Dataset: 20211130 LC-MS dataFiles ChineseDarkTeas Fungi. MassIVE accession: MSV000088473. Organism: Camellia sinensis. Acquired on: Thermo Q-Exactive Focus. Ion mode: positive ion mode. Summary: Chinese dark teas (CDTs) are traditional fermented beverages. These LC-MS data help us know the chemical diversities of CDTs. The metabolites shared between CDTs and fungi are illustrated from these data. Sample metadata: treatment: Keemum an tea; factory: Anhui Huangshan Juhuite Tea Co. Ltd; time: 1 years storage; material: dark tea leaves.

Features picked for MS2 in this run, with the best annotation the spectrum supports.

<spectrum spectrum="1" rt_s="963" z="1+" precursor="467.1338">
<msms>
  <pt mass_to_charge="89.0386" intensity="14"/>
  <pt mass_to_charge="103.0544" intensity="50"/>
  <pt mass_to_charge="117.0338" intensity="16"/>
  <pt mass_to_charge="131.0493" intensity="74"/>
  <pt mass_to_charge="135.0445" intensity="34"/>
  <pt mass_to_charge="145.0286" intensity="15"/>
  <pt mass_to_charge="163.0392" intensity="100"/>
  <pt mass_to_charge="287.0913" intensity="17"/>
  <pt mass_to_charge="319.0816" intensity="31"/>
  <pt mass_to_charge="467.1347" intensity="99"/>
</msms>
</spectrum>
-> Ion formula C25H23O9+; adduct and structure open. (p = 1.00).
Peaks:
- 467.1347 C25H23O9+ (precursor)
- 319.0816 C16H15O7+ loss of C9H8O2
- 287.0913 C16H15O5+ loss of C9H8O4
- 163.0392 C9H7O3+
- 145.0286 C9H5O2+
- 135.0445 C8H7O2+
- 131.0493 C9H7O+
- 117.0338 C8H5O+
- 103.0544 C8H7+
- 89.0386 C7H5+

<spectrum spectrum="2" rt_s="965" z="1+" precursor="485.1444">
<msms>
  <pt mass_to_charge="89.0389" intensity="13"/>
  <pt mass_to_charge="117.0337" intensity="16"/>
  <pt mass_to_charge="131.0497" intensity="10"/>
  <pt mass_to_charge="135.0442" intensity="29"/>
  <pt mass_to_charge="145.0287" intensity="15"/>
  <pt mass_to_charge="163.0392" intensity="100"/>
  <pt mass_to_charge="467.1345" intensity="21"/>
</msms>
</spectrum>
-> Ion formula C25H25O10+; adduct and structure open. Class: Organooxygen compounds. (p = 1.00).
Peaks:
- 467.1345 C25H23O9+ loss of H2O
- 163.0392 C9H7O3+
- 145.0287 C9H5O2+
- 135.0442 C8H7O2+
- 131.0497 C9H7O+
- 117.0337 C8H5O+
- 89.0389 C7H5+

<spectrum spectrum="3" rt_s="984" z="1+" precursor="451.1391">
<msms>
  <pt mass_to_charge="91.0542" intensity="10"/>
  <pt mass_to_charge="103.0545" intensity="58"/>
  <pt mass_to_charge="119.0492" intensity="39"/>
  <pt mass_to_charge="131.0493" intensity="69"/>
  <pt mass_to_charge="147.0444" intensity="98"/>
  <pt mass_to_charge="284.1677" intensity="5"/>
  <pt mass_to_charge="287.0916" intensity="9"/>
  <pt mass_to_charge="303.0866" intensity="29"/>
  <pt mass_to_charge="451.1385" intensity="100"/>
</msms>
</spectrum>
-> Ion formula C25H23O8+; adduct and structure open. (p = 1.00).
Peaks:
- 451.1385 C25H23O8+ (precursor)
- 303.0866 C16H15O6+ loss of C9H8O2
- 287.0916 C16H15O5+ loss of C9H8O3
- 147.0444 C9H7O2+
- 131.0493 C9H7O+
- 119.0492 C8H7O+
- 103.0545 C8H7+
- 91.0542 C7H7+

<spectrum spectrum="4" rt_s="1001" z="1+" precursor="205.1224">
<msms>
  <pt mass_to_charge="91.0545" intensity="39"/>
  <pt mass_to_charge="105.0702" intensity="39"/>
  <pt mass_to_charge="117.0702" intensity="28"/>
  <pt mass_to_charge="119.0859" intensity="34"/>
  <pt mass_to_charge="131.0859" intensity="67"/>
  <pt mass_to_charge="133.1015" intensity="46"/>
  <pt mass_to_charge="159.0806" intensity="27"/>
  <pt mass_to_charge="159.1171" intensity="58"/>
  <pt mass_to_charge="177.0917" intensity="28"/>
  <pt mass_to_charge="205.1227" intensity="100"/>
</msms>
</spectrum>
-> Ion formula C13H17O2+; adduct and structure open. (p = 1.00).
Peaks:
- 205.1227 C13H17O2+ (precursor)
- 177.0917 C11H13O2+ loss of C2H4
- 159.1171 C12H15+ loss of CH2O2
- 159.0806 C11H11O+ loss of C2H6O
- 133.1015 C10H13+ loss of C3H4O2
- 131.0859 C10H11+ loss of C3H6O2
- 119.0859 C9H11+ loss of C4H6O2
- 117.0702 C9H9+ loss of C4H8O2
- 105.0702 C8H9+ loss of C5H8O2
- 91.0545 C7H7+ loss of C6H10O2

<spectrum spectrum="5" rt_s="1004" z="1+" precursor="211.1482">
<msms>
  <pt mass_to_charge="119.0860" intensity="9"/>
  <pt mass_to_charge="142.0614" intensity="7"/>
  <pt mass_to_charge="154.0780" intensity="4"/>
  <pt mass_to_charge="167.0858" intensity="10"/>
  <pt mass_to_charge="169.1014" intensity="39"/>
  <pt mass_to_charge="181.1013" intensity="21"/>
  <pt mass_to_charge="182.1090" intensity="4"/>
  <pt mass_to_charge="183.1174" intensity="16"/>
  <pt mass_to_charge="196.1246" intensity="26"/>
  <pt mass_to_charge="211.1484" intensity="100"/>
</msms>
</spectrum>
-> Ion formula C16H19+; adduct and structure open. (p = 0.99).
Peaks:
- 211.1484 C16H19+ (precursor)
- 196.1246 C15H16+•
- 183.1174 C14H15+ loss of C2H4
- 181.1013 C14H13+ loss of C2H6
- 169.1014 C13H13+ loss of C3H6
- 167.0858 C13H11+ loss of C3H8
- 119.0860 C9H11+ loss of C7H8

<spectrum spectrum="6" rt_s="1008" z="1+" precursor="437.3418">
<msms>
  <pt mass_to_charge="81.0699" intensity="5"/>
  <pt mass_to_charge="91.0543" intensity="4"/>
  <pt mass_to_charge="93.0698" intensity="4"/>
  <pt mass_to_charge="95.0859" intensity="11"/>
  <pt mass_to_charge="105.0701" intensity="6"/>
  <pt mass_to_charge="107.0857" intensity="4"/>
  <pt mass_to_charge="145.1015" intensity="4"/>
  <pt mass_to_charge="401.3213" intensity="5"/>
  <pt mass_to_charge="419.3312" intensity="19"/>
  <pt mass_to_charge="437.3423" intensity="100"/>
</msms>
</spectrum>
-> Ion formula C30H45O2+; adduct and structure open. (p = 1.00).
Peaks:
- 437.3423 C30H45O2+ (precursor)
- 419.3312 C30H43O+ loss of H2O
- 401.3213 C30H41+ loss of 2 H2O
- 145.1015 C11H13+
- 107.0857 C8H11+
- 105.0701 C8H9+
- 95.0859 C7H11+
- 93.0698 C7H9+
- 91.0543 C7H7+
- 81.0699 C6H9+

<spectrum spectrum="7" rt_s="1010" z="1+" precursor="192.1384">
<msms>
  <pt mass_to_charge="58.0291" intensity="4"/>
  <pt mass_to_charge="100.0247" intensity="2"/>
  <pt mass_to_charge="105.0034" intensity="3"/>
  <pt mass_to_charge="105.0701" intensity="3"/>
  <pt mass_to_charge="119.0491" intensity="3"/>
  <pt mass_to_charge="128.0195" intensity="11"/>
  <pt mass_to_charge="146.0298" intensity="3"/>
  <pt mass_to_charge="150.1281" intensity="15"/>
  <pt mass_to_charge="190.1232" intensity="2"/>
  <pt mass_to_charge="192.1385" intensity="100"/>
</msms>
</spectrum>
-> C12H18NO+; most likely C12H17NO as [M+H]+. No structure assigned. (p = 0.94).
Peaks:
- 192.1385 C12H18NO+ (precursor)
- 150.1281 C10H16N+ loss of C2H2O
- 119.0491 C8H7O+ loss of C4H11N
- 105.0701 C8H9+ loss of C4H9NO
- 58.0291 C2H4NO+ loss of C10H14
Structure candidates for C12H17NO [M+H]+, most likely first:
- 3-methyl-3-azatetracyclo[5.4.1.02,6.08,11]dodecan-4-one, CN1C(=O)CC2C3CC(C4CCC34)C21: 0.06
- N-(2,6-Diethylphenyl)acetamide, CCc1cccc(CC)c1NC(C)=O: 0.04
- DEET, CCN(CC)C(=O)c1cccc(C)c1: 0.03
- other: 0.87

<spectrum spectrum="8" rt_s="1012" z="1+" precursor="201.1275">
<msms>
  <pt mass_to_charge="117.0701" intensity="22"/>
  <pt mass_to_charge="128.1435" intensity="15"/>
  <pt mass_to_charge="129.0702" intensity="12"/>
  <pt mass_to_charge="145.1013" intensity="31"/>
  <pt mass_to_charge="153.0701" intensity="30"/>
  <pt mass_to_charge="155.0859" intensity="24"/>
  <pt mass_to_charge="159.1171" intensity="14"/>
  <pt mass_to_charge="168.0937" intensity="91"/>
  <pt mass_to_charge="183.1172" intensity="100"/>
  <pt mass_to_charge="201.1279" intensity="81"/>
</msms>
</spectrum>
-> Ion formula C14H17O+; adduct and structure open. (p = 0.98).
Peaks:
- 201.1279 C14H17O+ (precursor)
- 183.1172 C14H15+ loss of H2O
- 168.0937 C13H12+•
- 159.1171 C12H15+ loss of C2H2O
- 155.0859 C12H11+ loss of C2H6O
- 153.0701 C12H9+ loss of C2H8O
- 145.1013 C11H13+ loss of C3H4O
- 129.0702 C10H9+ loss of C4H8O
- 117.0701 C9H9+ loss of C5H8O

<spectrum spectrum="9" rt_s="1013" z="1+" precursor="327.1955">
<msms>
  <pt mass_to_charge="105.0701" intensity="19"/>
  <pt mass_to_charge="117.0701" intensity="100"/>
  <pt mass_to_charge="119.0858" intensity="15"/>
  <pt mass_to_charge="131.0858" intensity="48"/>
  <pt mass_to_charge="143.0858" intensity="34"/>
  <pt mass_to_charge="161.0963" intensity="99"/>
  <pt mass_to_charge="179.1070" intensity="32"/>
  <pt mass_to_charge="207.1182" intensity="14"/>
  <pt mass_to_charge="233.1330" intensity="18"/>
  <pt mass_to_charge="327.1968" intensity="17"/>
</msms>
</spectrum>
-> Ion formula C21H27O3+; adduct and structure open. (p = 1.00).
Peaks:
- 327.1968 C21H27O3+ (precursor)
- 233.1330 C18H17+ loss of C3H10O3
- 207.1182 C16H15+ loss of C5H12O3
- 179.1070 C11H15O2+ loss of C10H12O
- 161.0963 C11H13O+ loss of C10H14O2
- 143.0858 C11H11+ loss of C10H16O3
- 131.0858 C10H11+ loss of C11H16O3
- 119.0858 C9H11+
- 117.0701 C9H9+
- 105.0701 C8H9+

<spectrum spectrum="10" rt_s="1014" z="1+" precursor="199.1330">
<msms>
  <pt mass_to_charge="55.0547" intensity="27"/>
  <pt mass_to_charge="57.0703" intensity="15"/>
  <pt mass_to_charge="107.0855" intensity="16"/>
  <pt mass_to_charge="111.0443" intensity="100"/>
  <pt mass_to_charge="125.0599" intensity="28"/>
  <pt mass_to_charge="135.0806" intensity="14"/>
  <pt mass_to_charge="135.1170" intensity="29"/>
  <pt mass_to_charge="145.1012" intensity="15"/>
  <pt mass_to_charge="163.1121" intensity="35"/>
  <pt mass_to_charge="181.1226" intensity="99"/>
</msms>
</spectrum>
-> Ion formula C11H19O3+; adduct and structure open. (p = 1.00).
Peaks:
- 181.1226 C11H17O2+ loss of H2O
- 163.1121 C11H15O+ loss of 2 H2O
- 145.1012 C11H13+ loss of 3 H2O
- 135.1170 C10H15+ loss of CH2O2 + H2O
- 135.0806 C9H11O+ loss of C2H8O2
- 125.0599 C7H9O2+ loss of C4H10O
- 111.0443 C6H7O2+ loss of C5H12O
- 107.0855 C8H11+ loss of C3H8O3
- 57.0703 C4H9+ loss of C7H10O3
- 55.0547 C4H7+ loss of C7H12O3

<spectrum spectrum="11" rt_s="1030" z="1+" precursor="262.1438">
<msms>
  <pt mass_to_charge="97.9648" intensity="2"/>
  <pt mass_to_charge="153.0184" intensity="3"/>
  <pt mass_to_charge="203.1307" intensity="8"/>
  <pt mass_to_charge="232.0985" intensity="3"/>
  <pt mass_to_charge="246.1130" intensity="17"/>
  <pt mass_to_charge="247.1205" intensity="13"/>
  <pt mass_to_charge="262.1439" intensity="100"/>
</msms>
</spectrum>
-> C15H20NO3+; most likely C15H19NO3 as [M+H]+. No structure assigned. Class: Benzoxazoles. (p = 0.94).
Peaks:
- 262.1439 C15H20NO3+ (precursor)
- 247.1205 C14H17NO3+•
- 246.1130 C14H16NO3+ loss of CH4
- 203.1307 C13H17NO+•

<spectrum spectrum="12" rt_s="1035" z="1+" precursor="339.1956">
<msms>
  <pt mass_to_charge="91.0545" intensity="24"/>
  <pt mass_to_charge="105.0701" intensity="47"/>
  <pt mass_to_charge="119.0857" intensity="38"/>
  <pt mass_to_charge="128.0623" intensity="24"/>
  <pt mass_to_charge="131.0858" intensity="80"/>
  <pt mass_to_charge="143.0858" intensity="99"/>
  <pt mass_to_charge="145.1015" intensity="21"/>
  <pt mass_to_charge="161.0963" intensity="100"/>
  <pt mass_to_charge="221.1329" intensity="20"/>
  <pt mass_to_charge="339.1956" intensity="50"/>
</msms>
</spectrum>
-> Ion formula C22H27O3+; adduct and structure open. Class: Benzene and substituted derivatives. (p = 0.99).
Peaks:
- 339.1956 C22H27O3+ (precursor)
- 221.1329 C17H17+ loss of C5H10O3
- 161.0963 C11H13O+ loss of C11H14O2
- 145.1015 C11H13+ loss of C11H14O3
- 143.0858 C11H11+ loss of C11H16O3
- 131.0858 C10H11+
- 128.0623 C10H8+•
- 119.0857 C9H11+
- 105.0701 C8H9+
- 91.0545 C7H7+

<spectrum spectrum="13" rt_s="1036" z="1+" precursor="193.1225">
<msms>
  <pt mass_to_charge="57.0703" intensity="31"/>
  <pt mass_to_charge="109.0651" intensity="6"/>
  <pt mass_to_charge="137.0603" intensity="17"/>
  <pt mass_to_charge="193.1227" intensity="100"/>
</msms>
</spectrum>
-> C12H17O2+; most likely C12H16O2 as [M+H]+. No structure assigned. Class: Benzene and substituted derivatives. (p = 0.97).
Peaks:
- 193.1227 C12H17O2+ (precursor)
- 137.0603 C8H9O2+ loss of C4H8
- 109.0651 C7H9O+ loss of C5H8O
- 57.0703 C4H9+ loss of C8H8O2
Structure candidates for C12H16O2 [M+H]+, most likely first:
- 3-tert-butyl-4-methoxybenzaldehyde, COc1ccc(C=O)cc1C(C)(C)C: 0.10
- 5-tert-butyl-2-methoxybenzaldehyde, COc1ccc(C(C)(C)C)cc1C=O: 0.05
- other: 0.85

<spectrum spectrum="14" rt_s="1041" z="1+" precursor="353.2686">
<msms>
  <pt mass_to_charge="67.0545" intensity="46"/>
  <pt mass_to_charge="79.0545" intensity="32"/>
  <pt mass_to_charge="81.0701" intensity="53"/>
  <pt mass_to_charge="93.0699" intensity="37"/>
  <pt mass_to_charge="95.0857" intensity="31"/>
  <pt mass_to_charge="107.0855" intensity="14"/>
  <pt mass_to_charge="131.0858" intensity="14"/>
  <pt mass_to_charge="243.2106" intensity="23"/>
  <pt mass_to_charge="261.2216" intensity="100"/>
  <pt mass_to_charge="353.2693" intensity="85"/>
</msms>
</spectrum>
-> Ion formula C21H37O4+; adduct and structure open. (p = 1.00).
Peaks:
- 353.2693 C21H37O4+ (precursor)
- 261.2216 C18H29O+ loss of C3H8O3
- 243.2106 C18H27+ loss of C3H10O4
- 131.0858 C10H11+
- 107.0855 C8H11+
- 95.0857 C7H11+
- 93.0699 C7H9+
- 81.0701 C6H9+
- 79.0545 C6H7+
- 67.0545 C5H7+

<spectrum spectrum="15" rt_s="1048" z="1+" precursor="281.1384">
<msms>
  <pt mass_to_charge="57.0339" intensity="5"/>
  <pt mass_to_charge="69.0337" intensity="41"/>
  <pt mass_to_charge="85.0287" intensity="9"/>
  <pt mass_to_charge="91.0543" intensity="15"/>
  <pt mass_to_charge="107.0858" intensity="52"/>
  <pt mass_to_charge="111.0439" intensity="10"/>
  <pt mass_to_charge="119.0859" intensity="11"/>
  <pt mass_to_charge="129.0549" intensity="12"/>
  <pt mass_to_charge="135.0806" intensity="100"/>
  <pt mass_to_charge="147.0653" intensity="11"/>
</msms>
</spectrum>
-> Ion formula C15H21O5+; adduct and structure open. (p = 0.99).
Peaks:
- 147.0653 C6H11O4+ loss of C9H10O
- 135.0806 C9H11O+ loss of C6H10O4
- 129.0549 C6H9O3+ loss of C9H12O2
- 119.0859 C9H11+ loss of C6H10O5
- 111.0439 C6H7O2+ loss of C9H14O3
- 107.0858 C8H11+ loss of C7H10O5
- 91.0543 C7H7+ loss of C8H14O5
- 85.0287 C4H5O2+ loss of C11H16O3
- 69.0337 C4H5O+
- 57.0339 C3H5O+

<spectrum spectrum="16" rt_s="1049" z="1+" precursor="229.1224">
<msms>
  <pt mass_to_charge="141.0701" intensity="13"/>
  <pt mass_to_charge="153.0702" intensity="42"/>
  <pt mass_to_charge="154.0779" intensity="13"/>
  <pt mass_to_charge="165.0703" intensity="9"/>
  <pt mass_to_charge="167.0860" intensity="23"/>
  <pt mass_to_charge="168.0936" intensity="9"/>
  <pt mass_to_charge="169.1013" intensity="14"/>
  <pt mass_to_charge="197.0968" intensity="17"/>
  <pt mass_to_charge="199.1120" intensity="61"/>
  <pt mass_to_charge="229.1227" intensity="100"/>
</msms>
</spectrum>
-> Ion formula C15H17O2+; adduct and structure open. (p = 1.00).
Peaks:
- 229.1227 C15H17O2+ (precursor)
- 199.1120 C14H15O+ loss of CH2O
- 197.0968 C14H13O+ loss of CH4O
- 169.1013 C13H13+ loss of C2H4O2
- 168.0936 C13H12+•
- 167.0860 C13H11+ loss of C2H6O2
- 165.0703 C13H9+ loss of C2H8O2
- 154.0779 C12H10+•
- 153.0702 C12H9+ loss of C3H8O2
- 141.0701 C11H9+ loss of C4H8O2

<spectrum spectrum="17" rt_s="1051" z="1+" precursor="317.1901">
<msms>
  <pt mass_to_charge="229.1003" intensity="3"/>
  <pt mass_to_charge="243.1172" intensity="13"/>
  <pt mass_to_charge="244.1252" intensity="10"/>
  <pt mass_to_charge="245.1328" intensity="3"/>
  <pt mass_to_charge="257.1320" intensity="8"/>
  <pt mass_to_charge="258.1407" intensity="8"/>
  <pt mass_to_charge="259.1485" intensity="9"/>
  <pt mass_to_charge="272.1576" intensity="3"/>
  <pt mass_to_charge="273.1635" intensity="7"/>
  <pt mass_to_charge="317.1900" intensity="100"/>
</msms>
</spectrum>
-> Ion formula C23H25O+; adduct and structure open. (p = 0.95).
Peaks:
- 317.1900 C23H25O+ (precursor)
- 273.1635 C21H21+ loss of C2H4O
- 259.1485 C20H19+ loss of C3H6O
- 258.1407 C20H18+•
- 245.1328 C19H17+ loss of C4H8O
- 244.1252 C19H16+•
- 243.1172 C19H15+ loss of C4H10O

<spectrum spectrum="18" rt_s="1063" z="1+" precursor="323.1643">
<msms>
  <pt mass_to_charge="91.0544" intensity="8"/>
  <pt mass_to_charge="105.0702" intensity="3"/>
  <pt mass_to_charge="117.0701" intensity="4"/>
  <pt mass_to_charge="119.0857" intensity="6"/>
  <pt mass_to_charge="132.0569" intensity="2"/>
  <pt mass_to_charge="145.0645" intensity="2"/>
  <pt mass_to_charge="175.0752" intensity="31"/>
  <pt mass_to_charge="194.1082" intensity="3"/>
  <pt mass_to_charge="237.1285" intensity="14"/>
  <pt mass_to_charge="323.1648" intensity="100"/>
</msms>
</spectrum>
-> Ion formula C21H23O3+; adduct and structure open. (p = 0.99).
Peaks:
- 323.1648 C21H23O3+ (precursor)
- 237.1285 C17H17O+ loss of C4H6O2
- 175.0752 C11H11O2+ loss of C10H12O
- 145.0645 C10H9O+ loss of C11H14O2
- 119.0857 C9H11+
- 117.0701 C9H9+
- 105.0702 C8H9+
- 91.0544 C7H7+

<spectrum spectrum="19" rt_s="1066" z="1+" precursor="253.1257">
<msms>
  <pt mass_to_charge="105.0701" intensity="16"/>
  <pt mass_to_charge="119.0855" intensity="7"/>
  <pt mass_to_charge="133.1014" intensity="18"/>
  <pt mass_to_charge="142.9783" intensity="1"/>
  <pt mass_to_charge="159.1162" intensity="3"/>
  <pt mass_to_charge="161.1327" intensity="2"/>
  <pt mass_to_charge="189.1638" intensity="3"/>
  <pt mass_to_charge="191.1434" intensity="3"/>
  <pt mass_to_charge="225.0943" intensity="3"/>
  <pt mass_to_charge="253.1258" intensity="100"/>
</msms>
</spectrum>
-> Ion formula C14H21O2S+; adduct and structure open. (p = 0.98).
Peaks:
- 253.1258 C14H21O2S+ (precursor)
- 225.0943 C12H17O2S+ loss of C2H4
- 191.1434 C13H19O+ loss of CH2OS
- 189.1638 C14H21+ loss of O2S
- 161.1327 C12H17+ loss of C2H4O2S
- 159.1162 C12H15+ loss of C2H6O2S
- 133.1014 C10H13+ loss of C4H8O2S
- 119.0855 C9H11+ loss of C5H10O2S
- 105.0701 C8H9+ loss of C6H12O2S

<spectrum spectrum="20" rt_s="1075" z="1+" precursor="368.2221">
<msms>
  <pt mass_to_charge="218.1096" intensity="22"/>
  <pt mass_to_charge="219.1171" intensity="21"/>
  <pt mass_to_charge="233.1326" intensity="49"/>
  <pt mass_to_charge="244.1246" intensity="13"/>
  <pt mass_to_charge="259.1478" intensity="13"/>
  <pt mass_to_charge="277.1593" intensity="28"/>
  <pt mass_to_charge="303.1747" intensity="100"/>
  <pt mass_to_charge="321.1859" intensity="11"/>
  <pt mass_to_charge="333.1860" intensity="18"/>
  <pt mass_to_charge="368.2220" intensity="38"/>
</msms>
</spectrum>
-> Ion formula probably C23H30NO3+. (p = 0.73).
Peaks:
- 368.2220 C23H30NO3+ (precursor)
- 333.1860 C23H25O2+ loss of H2O + NH3
- 321.1859 C22H25O2+ loss of CH5NO
- 303.1747 C22H23O+ loss of CH7NO2
- 277.1593 C20H21O+ loss of C3H9NO2
- 259.1478 C20H19+ loss of C3H11NO3
- 233.1326 C18H17+ loss of C5H13NO3
- 219.1171 C17H15+ loss of C6H15NO3
- 218.1096 C17H14+•

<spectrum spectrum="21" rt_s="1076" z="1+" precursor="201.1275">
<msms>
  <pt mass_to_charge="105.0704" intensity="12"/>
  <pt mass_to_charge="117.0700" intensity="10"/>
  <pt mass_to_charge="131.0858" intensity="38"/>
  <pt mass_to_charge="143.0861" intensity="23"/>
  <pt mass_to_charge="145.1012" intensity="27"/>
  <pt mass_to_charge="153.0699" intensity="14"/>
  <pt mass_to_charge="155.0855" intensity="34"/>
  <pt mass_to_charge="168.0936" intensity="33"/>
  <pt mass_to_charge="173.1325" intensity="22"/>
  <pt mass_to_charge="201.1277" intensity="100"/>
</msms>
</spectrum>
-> Ion formula C14H17O+; adduct and structure open. (p = 0.98).
Peaks:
- 201.1277 C14H17O+ (precursor)
- 173.1325 C13H17+ loss of CO
- 168.0936 C13H12+•
- 155.0855 C12H11+ loss of C2H6O
- 153.0699 C12H9+ loss of C2H8O
- 145.1012 C11H13+ loss of C3H4O
- 143.0861 C11H11+ loss of C3H6O
- 131.0858 C10H11+ loss of C4H6O
- 117.0700 C9H9+ loss of C5H8O
- 105.0704 C8H9+ loss of C6H8O

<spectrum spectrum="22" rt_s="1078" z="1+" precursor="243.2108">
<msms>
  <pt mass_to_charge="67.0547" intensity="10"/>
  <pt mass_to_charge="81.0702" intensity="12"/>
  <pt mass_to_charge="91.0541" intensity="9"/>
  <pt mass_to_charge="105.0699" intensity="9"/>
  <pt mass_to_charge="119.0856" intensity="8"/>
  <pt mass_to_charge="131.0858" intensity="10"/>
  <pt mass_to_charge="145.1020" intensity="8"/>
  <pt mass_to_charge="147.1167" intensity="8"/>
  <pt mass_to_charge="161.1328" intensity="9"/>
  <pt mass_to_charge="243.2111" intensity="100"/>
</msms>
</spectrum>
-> Ion formula C18H27+; adduct and structure open. (p = 1.00).
Peaks:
- 243.2111 C18H27+ (precursor)
- 161.1328 C12H17+ loss of C6H10
- 147.1167 C11H15+ loss of C7H12
- 145.1020 C11H13+ loss of C7H14
- 131.0858 C10H11+ loss of C8H16
- 119.0856 C9H11+ loss of C9H16
- 105.0699 C8H9+ loss of C10H18
- 91.0541 C7H7+ loss of C11H20
- 81.0702 C6H9+ loss of C12H18
- 67.0547 C5H7+ loss of C13H20

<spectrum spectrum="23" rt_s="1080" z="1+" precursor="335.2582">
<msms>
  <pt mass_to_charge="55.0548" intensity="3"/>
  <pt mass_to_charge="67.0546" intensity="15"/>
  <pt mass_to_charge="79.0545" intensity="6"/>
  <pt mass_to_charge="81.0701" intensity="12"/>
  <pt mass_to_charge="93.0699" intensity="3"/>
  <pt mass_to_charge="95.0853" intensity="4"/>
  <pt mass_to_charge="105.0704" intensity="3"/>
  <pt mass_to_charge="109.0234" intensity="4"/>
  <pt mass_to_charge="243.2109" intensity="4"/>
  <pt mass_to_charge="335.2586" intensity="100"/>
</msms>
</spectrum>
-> Ion formula C21H35O3+; adduct and structure open. (p = 1.00).
Peaks:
- 335.2586 C21H35O3+ (precursor)
- 243.2109 C18H27+ loss of C3H8O3
- 105.0704 C8H9+
- 95.0853 C7H11+
- 93.0699 C7H9+
- 81.0701 C6H9+
- 79.0545 C6H7+
- 67.0546 C5H7+
- 55.0548 C4H7+

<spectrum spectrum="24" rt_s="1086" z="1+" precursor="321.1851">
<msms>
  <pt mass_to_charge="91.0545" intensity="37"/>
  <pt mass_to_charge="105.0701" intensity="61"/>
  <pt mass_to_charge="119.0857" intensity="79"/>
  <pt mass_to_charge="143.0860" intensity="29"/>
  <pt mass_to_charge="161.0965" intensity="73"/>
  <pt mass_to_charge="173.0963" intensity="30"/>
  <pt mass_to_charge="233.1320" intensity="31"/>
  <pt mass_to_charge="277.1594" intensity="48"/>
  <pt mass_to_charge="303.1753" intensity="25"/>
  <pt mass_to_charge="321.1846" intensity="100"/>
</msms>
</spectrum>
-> Ion formula C22H25O2+; adduct and structure open. (p = 0.98).
Peaks:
- 321.1846 C22H25O2+ (precursor)
- 303.1753 C22H23O+ loss of H2O
- 277.1594 C20H21O+ loss of C2H4O
- 233.1320 C18H17+ loss of C4H8O2
- 173.0963 C12H13O+ loss of C10H12O
- 161.0965 C11H13O+ loss of C11H12O
- 143.0860 C11H11+ loss of C11H14O2
- 119.0857 C9H11+
- 105.0701 C8H9+
- 91.0545 C7H7+

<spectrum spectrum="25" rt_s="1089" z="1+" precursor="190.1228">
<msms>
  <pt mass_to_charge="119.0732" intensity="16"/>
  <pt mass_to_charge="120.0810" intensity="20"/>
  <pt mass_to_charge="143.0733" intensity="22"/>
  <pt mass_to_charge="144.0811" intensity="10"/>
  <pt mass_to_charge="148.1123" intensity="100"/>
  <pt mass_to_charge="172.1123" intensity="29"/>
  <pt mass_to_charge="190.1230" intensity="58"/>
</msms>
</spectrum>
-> C12H16NO+; most likely C12H15NO as [M+H]+. No structure assigned. (p = 0.91).
Peaks:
- 190.1230 C12H16NO+ (precursor)
- 172.1123 C12H14N+ loss of H2O
- 148.1123 C10H14N+ loss of C2H2O
- 144.0811 C10H10N+ loss of C2H6O
- 143.0733 C10H9N+•
- 120.0810 C8H10N+ loss of C4H6O
- 119.0732 C8H9N+•

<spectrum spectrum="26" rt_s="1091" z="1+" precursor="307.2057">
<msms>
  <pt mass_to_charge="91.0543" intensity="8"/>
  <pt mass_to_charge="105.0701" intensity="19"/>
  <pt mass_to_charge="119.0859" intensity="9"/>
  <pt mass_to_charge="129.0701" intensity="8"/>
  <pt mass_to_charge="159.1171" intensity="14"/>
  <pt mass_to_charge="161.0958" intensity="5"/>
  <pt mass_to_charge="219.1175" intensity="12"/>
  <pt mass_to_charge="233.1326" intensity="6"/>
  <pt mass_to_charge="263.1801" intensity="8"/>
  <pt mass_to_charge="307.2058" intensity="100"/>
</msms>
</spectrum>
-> Ion formula C22H27O+; adduct and structure open. (p = 0.96).
Peaks:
- 307.2058 C22H27O+ (precursor)
- 263.1801 C20H23+ loss of C2H4O
- 233.1326 C18H17+ loss of C4H10O
- 219.1175 C17H15+ loss of C5H12O
- 161.0958 C11H13O+ loss of C11H14
- 159.1171 C12H15+ loss of C10H12O
- 129.0701 C10H9+ loss of C12H18O
- 119.0859 C9H11+ loss of C13H16O
- 105.0701 C8H9+
- 91.0543 C7H7+

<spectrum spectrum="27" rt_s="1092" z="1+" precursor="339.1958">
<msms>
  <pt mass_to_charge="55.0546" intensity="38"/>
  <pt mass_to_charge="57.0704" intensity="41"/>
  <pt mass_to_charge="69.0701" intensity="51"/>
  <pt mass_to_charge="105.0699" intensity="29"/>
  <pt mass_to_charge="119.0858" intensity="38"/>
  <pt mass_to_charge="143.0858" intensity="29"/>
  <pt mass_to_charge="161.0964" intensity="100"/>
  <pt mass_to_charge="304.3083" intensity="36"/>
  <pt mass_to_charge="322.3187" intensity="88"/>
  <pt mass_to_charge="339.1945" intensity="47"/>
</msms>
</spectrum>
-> Ion formula C22H27O3+; adduct and structure open. This ion alone may not settle the call. (p = 0.92).
Peaks:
- 339.1945 C22H27O3+ (precursor)
- 161.0964 C11H13O+ loss of C11H14O2
- 143.0858 C11H11+ loss of C11H16O3
- 119.0858 C9H11+
- 105.0699 C8H9+
- 69.0701 C5H9+
- 57.0704 C4H9+
- 55.0546 C4H7+

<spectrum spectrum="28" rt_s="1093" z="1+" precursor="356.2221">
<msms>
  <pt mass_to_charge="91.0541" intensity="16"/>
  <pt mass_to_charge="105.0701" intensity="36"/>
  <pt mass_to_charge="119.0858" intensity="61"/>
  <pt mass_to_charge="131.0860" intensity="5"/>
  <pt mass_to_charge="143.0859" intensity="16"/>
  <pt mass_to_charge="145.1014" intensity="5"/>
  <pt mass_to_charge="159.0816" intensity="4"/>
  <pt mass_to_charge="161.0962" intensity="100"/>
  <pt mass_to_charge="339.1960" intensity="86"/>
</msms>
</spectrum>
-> Ion formula C22H30NO3+; adduct and structure open. (p = 1.00).
Peaks:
- 339.1960 C22H27O3+ loss of NH3
- 161.0962 C11H13O+ loss of C11H17NO2
- 159.0816 C11H11O+ loss of C11H19NO2
- 145.1014 C11H13+
- 143.0859 C11H11+
- 131.0860 C10H11+
- 119.0858 C9H11+
- 105.0701 C8H9+
- 91.0541 C7H7+

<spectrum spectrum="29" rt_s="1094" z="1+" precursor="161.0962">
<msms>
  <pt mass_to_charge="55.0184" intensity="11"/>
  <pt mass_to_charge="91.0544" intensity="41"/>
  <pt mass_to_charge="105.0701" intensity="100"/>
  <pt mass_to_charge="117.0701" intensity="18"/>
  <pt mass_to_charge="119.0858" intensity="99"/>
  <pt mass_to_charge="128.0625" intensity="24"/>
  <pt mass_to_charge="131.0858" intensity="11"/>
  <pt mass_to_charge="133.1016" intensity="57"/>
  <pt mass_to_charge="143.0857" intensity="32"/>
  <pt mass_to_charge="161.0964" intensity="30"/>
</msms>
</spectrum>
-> Ion formula C11H13O+; adduct and structure open. (p = 1.00).
Peaks:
- 161.0964 C11H13O+ (precursor)
- 143.0857 C11H11+ loss of H2O
- 133.1016 C10H13+ loss of CO
- 131.0858 C10H11+ loss of CH2O
- 128.0625 C10H8+•
- 119.0858 C9H11+ loss of C2H2O
- 117.0701 C9H9+ loss of C2H4O
- 105.0701 C8H9+ loss of C3H4O
- 91.0544 C7H7+ loss of C4H6O
- 55.0184 C3H3O+ loss of C8H10

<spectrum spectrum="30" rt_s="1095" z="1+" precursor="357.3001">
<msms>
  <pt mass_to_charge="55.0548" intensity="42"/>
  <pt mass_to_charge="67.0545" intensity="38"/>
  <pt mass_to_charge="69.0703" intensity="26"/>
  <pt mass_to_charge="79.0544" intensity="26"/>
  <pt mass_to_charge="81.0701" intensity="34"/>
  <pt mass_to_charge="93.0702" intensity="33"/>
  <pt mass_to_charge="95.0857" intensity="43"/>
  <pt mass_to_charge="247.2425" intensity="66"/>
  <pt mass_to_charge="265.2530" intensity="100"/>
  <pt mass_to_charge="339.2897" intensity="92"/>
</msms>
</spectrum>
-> [M+H]+ of C21H40O4. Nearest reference: MG 18:1; the fit is partial.
Peaks:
- 339.2897 C21H39O3+ loss of H2O
- 265.2530 C18H33O+ loss of C3H8O3
- 247.2425 C18H31+ loss of C3H10O4
- 95.0857 C7H11+
- 93.0702 C7H9+
- 81.0701 C6H9+
- 79.0544 C6H7+
- 69.0703 C5H9+
- 67.0545 C5H7+
- 55.0548 C4H7+
